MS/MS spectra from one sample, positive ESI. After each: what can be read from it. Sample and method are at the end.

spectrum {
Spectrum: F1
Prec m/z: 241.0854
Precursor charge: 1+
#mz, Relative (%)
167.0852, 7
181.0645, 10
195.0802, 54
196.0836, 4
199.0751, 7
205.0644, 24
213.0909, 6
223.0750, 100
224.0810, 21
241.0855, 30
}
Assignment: Composition C15H13O3+; not identified further. Retention 608 s.

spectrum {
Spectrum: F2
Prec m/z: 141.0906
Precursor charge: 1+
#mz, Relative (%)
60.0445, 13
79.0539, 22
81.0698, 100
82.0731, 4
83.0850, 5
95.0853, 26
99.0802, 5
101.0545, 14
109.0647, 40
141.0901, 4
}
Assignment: Composition C8H13O2+; not identified further. Retention 608 s.

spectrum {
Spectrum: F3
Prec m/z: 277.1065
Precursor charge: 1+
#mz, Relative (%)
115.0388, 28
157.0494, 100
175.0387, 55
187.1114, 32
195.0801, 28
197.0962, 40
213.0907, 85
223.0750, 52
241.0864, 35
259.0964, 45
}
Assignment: C15H17O5+; most likely C15H16O5 as [M+H]+. No structure assigned. Retention 608 s.

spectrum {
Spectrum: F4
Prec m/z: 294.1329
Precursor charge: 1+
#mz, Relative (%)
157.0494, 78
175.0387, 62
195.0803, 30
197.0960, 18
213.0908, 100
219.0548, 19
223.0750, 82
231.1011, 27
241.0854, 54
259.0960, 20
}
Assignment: Peaks explained: 241.0854 C15H13O3+, 223.0750 C15H11O2+, 213.0908 C14H13O2+, 195.0803 C14H11O+, 175.0387 C10H7O3+, 157.0494 C7H9O4+. C15H20NO5+; most likely C15H16O5 as [M+NH4]+. No structure assigned. Retention 610 s.

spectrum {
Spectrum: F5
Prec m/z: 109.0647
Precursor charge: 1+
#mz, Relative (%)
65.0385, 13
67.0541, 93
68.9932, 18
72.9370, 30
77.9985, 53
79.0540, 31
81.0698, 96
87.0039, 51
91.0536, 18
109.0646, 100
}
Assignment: Fragments: 81.0698 C6H9+, 67.0541 C5H7+. Composition C7H9O+; not identified further. Retention 612 s.

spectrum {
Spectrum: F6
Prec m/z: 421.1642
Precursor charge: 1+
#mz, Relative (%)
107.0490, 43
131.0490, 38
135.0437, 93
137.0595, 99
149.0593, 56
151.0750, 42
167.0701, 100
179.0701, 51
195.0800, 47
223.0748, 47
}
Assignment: C25H25O6+; most likely C25H24O6 as [M+H]+. No structure assigned. Retention 607 s.

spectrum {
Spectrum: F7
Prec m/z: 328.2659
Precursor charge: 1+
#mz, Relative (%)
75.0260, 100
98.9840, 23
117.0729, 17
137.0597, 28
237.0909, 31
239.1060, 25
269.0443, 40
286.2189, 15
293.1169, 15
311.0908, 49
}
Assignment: Not annotated. Retention 611 s.

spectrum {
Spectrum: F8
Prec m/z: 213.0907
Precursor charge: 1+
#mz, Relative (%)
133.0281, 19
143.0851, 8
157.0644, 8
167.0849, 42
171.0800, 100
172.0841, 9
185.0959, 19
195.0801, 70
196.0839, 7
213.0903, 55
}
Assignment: Assigned ions: 195.0801 C14H11O+, 171.0800 C12H11O+. Composition C14H13O2+; not identified further. Possibly an in-source product of F3. Retention 608 s.

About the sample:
Listed for the study as a whole: Bacteria, Fungi
Acquired on: Q Exactive Plus
Study design: Thirty wood species were naturally inoculated, wetted and held at high humidity to study how wood extractive chemistry relates to microbial growth. Wood shavings and surface swab extracts were profiled by reverse phase LC-MS/MS.
Run details: extract: 50% methanol soak; material: wood shavings extract; method: reverse phase LC-MS/MS, Q Exactive Plus
Study: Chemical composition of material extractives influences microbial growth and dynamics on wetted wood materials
